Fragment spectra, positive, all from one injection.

{"title": 1, "precursor_charge": "1+", "prec_mz": 577.5200, "mz": [93.0699, 95.0856, 96.0890, 97.1013, 107.0858, 109.1014, 110.1049, 111.0806, 111.1171, 121.1016, 123.1172, 125.1329, 135.1173, 136.1207, 137.1330, 139.1122, 149.1331, 151.1487, 153.1279, 163.1488, 165.1644, 221.2274, 239.2381, 240.2418, 247.2429, 265.2537, 266.2569, 577.5200], "intensity": [4, 39, 2, 18, 5, 29, 2, 2, 9, 16, 15, 2, 17, 2, 7, 2, 9, 5, 2, 3, 4, 2, 13, 2, 8, 18, 2, 100], "ann": ["C7H9+", "C7H11+", "", "C7H13+", "C8H11+", "C8H13+", "", "C7H11O+", "C8H15+", "C9H13+", "C9H15+", "C9H17+", "C10H15+", "", "C10H17+", "C9H15O+", "C11H17+", "C11H19+", "C10H17O+", "C12H19+", "C12H21+", "C16H29+", "C16H31O+", "", "C18H31+", "C18H33O+", "", "precursor"]}
Interpretation: The ion is C37H69O4+. Class: Glycerolipids. It comes off at 1661 s.

{"title": 2, "precursor_charge": "1+", "prec_mz": 924.8021, "mz": [91.0542, 93.0699, 95.0856, 105.0700, 107.0858, 109.1014, 117.0702, 119.0858, 121.1015, 123.1172, 131.0859, 133.1016, 135.1173, 145.1017, 147.1174, 161.1330, 203.1800, 265.2531, 269.2270, 287.2382, 337.2750, 339.2903, 341.3062, 577.5208, 603.5364, 623.5060, 625.5204, 627.5366], "intensity": [19, 12, 29, 18, 11, 17, 10, 22, 18, 12, 16, 22, 13, 10, 12, 10, 37, 12, 15, 10, 18, 23, 24, 18, 100, 15, 21, 17], "ann": ["C7H7+", "C7H9+", "C7H11+", "C8H9+", "C8H11+", "C8H13+", "C9H9+", "C9H11+", "C9H13+", "C9H15+", "C10H11+", "C10H13+", "C10H15+", "C11H13+", "C11H15+", "C12H17+", "C15H23+", "C18H33O+", "C20H29+", "C20H31O+", "C21H37O3+", "C21H39O3+", "C21H41O3+", "C37H69O4+", "C39H71O4+", "C41H67O4+", "C41H69O4+", "C41H71O4+"]}
Interpretation: triacylglycerol; TG 56:6; C59H102O6; [M+NH4]+. Sum composition; the individual chains are not resolved. It comes off at 1662 s.

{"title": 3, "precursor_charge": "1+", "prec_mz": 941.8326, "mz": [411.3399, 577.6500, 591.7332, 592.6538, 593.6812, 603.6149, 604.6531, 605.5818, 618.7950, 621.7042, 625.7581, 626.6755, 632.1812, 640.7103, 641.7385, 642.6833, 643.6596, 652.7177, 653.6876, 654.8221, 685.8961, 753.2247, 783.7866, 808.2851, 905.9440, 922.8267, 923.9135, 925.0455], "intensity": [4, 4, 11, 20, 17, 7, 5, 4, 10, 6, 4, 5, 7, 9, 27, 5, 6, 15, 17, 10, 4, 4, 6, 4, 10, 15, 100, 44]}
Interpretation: No confident match or formula. It comes off at 1665 s.

{"title": 4, "precursor_charge": "1+", "prec_mz": 848.7702, "mz": [95.0854, 97.1012, 109.1013, 121.1017, 123.1172, 135.1171, 137.1326, 239.2377, 263.2378, 265.2538, 313.2746, 549.4890, 551.5051, 575.5046, 577.5209, 603.5359], "intensity": [13, 4, 11, 5, 8, 5, 4, 13, 7, 5, 4, 33, 54, 100, 16, 9], "ann": ["C7H11+", "C7H13+", "C8H13+", "C9H13+", "C9H15+", "C10H15+", "", "C16H31O+", "C18H31O+", "C18H33O+", "C19H37O3+", "C35H65O4+", "C35H67O4+", "C37H67O4+", "C37H69O4+", "C39H71O4+"]}
Interpretation: Level 3: TG 50:2 | C53H98O6 | [M+NH4]+. Only the total of carbons and double bonds is known. It comes off at 1666 s.

{"title": 5, "precursor_charge": "1+", "prec_mz": 926.8159, "mz": [91.0544, 93.0699, 95.0854, 97.1010, 107.0853, 109.1013, 111.1166, 121.1013, 123.1172, 133.1013, 135.1170, 147.1176, 149.1328, 161.1328, 163.1490, 191.1800, 247.2427, 263.2387, 265.2530, 271.2439, 289.2532, 339.2896, 578.5334, 599.5095, 601.5217, 603.5365, 627.5364, 629.5521], "intensity": [5, 11, 22, 9, 7, 16, 5, 19, 6, 7, 17, 5, 10, 5, 7, 4, 5, 5, 19, 5, 11, 12, 4, 11, 26, 48, 100, 33], "ann": ["C7H7+", "C7H9+", "C7H11+", "C7H13+", "C8H11+", "C8H13+", "C8H15+", "C9H13+", "C9H15+", "C10H13+", "C10H15+", "C11H15+", "C11H17+", "C12H17+", "C12H19+", "C14H23+", "C18H31+", "", "C18H33O+", "", "C20H33O+", "C21H39O3+", "C40H68NO+", "", "C39H69O4+", "C39H71O4+", "C41H71O4+", "C41H73O4+"]}
Interpretation: [M+NH4]+ of TG 56:5, C59H104O6 (rule-based lipid annotation). It comes off at 1669 s.

{"title": 6, "precursor_charge": "1+", "prec_mz": 822.7556, "mz": [95.0855, 97.1012, 109.1014, 111.1169, 121.1014, 123.1172, 135.1172, 137.1329, 211.2065, 237.2220, 239.2377, 247.2426, 265.2534, 285.2427, 313.2749, 521.4583, 523.4738, 549.4891, 551.5053, 577.5204], "intensity": [17, 7, 13, 5, 6, 10, 6, 7, 9, 4, 11, 4, 10, 3, 8, 5, 80, 100, 26, 59], "ann": ["C7H11+", "C7H13+", "C8H13+", "C8H15+", "C9H13+", "C9H15+", "C10H15+", "C10H17+", "C14H27O+", "", "C16H31O+", "", "C18H33O+", "", "C19H37O3+", "C33H61O4+", "C33H63O4+", "C35H65O4+", "C35H67O4+", "C37H69O4+"]}
Interpretation: Lipid: TG 48:1 (C51H96O6, [M+NH4]+). Only the total of carbons and double bonds is known. It comes off at 1669 s.

{"title": 7, "precursor_charge": "1+", "prec_mz": 822.7556, "mz": [521.4751, 523.4890, 549.4900, 551.5026, 577.5698, 579.5463, 805.7038], "intensity": [5, 100, 98, 40, 47, 4, 13], "ann": ["", "", "C35H65O4+", "C35H67O4+", "", "", ""]}
Interpretation: Level 3: TG 48:1 | C51H96O6 | [M+NH4]+. It comes off at 1669 s.

{"title": 8, "precursor_charge": "1+", "prec_mz": 575.5032, "mz": [91.0541, 93.0699, 95.0855, 97.1012, 105.0700, 107.0857, 109.1014, 111.0807, 111.1169, 119.0858, 121.1015, 123.1171, 133.1016, 135.1172, 137.1330, 147.1173, 149.1330, 151.1487, 161.1330, 163.1488, 175.1487, 189.1644, 221.2269, 239.2379, 245.2271, 263.2378, 313.2748, 575.5050], "intensity": [5, 13, 72, 17, 4, 12, 48, 3, 6, 6, 19, 30, 10, 15, 15, 9, 10, 7, 9, 9, 9, 3, 3, 14, 10, 30, 6, 100], "ann": ["C7H7+", "C7H9+", "C7H11+", "C7H13+", "C8H9+", "C8H11+", "C8H13+", "C7H11O+", "C8H15+", "C9H11+", "C9H13+", "C9H15+", "C10H13+", "C10H15+", "C10H17+", "C11H15+", "C11H17+", "C11H19+", "C12H17+", "C12H19+", "C13H19+", "C14H21+", "C16H29+", "C16H31O+", "C18H29+", "C18H31O+", "C19H37O3+", "precursor"]}
Interpretation: The ion is C37H67O4+. Class: Glycerolipids. It comes off at 1671 s.

{"title": 9, "precursor_charge": "1+", "prec_mz": 577.5200, "mz": [93.0698, 95.0856, 96.0889, 97.1012, 107.0857, 109.1014, 110.1045, 111.0806, 111.1170, 121.1015, 123.1171, 125.1328, 135.1172, 137.1329, 139.1123, 149.1330, 151.1486, 153.1280, 163.1488, 165.1642, 177.1646, 221.2268, 239.2378, 247.2429, 263.2372, 264.2414, 265.2535, 577.5200], "intensity": [5, 39, 2, 16, 5, 27, 2, 2, 7, 15, 15, 3, 16, 7, 2, 7, 5, 2, 3, 3, 2, 2, 12, 8, 2, 2, 16, 100], "ann": ["C7H9+", "C7H11+", "", "C7H13+", "C8H11+", "C8H13+", "", "C7H11O+", "C8H15+", "C9H13+", "C9H15+", "C9H17+", "C10H15+", "C10H17+", "C9H15O+", "C11H17+", "C11H19+", "C10H17O+", "C12H19+", "C12H21+", "C13H21+", "C16H29+", "C16H31O+", "C18H31+", "C18H31O+", "", "C18H33O+", "precursor"]}
Interpretation: The ion is C37H69O4+. Class: Glycerolipids. It comes off at 1671 s.

{"title": 10, "precursor_charge": "1+", "prec_mz": 836.7703, "mz": [95.0855, 97.1012, 109.1014, 111.1169, 121.1014, 123.1172, 135.1173, 137.1328, 151.1485, 225.2216, 239.2377, 247.2427, 265.2531, 537.4896, 549.4891, 563.5052, 565.5175, 577.5204, 591.5366], "intensity": [20, 9, 15, 6, 5, 11, 6, 6, 4, 3, 10, 5, 12, 100, 15, 85, 5, 61, 10], "ann": ["C7H11+", "C7H13+", "C8H13+", "C8H15+", "C9H13+", "C9H15+", "C10H15+", "C10H17+", "", "", "C16H31O+", "C18H31+", "C18H33O+", "C34H65O4+", "C35H65O4+", "C36H67O4+", "", "C37H69O4+", "C38H71O4+"]}
Interpretation: [M+NH4]+ of TG 49:1, C52H98O6 (rule-based lipid annotation). It comes off at 1671 s.

{"title": 11, "precursor_charge": "1+", "prec_mz": 888.8031, "mz": [92.0539, 93.0700, 95.0859, 109.1014, 111.1173, 117.9036, 121.1021, 123.1175, 131.0177, 165.1649, 193.1080, 206.2127, 265.2556, 327.9186, 351.4147, 351.4268, 412.2650, 541.2607, 589.5216, 591.5400, 601.5199, 603.5339, 672.8733], "intensity": [7, 6, 10, 14, 10, 6, 9, 7, 6, 6, 7, 6, 10, 6, 5, 6, 6, 6, 100, 43, 38, 36, 9], "ann": ["", "C7H9+", "C7H11+", "C8H13+", "C8H15+", "", "C9H13+", "C9H15+", "", "C12H21+", "C8H17O5+", "", "", "", "", "", "", "", "C38H69O4+", "", "C39H69O4+", "C39H71O4+", ""]}
Interpretation: Level 3: TG 53:3 | C56H102O6 | [M+NH4]+. Sum composition; the individual chains are not resolved. It comes off at 1675 s.

{"title": 12, "precursor_charge": "1+", "prec_mz": 926.8174, "mz": [91.0541, 93.0699, 95.0854, 97.1010, 105.0698, 107.0857, 109.1015, 119.0857, 121.1014, 123.1170, 131.0860, 133.1012, 135.1171, 137.1333, 145.1018, 149.1328, 203.1805, 247.2426, 265.2532, 313.2743, 315.2693, 339.2898, 577.5206, 603.5356, 625.5208, 627.5359, 629.5510, 653.5516], "intensity": [14, 22, 48, 20, 15, 19, 34, 15, 39, 18, 15, 13, 37, 13, 12, 15, 12, 12, 37, 13, 26, 47, 100, 82, 19, 93, 19, 66], "ann": ["C7H7+", "C7H9+", "C7H11+", "C7H13+", "C8H9+", "C8H11+", "C8H13+", "C9H11+", "C9H13+", "C9H15+", "C10H11+", "C10H13+", "C10H15+", "C10H17+", "C11H13+", "C11H17+", "C15H23+", "C18H31+", "C18H33O+", "C19H37O3+", "C22H35O+", "C21H39O3+", "C37H69O4+", "C39H71O4+", "C41H69O4+", "C41H71O4+", "C41H73O4+", "C43H73O4+"]}
Interpretation: triacylglycerol; TG 56:5; C59H104O6; [M+NH4]+. Sum composition; the individual chains are not resolved. It comes off at 1678 s.

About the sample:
Organism or sample type: Homo sapiens
Acquired on: LTQ Velos ETD
Sample metadata: clinical group: reference population, no known metabolic disease; method: LC-MS/MS lipidomics positive mode; material: blood plasma
Dataset: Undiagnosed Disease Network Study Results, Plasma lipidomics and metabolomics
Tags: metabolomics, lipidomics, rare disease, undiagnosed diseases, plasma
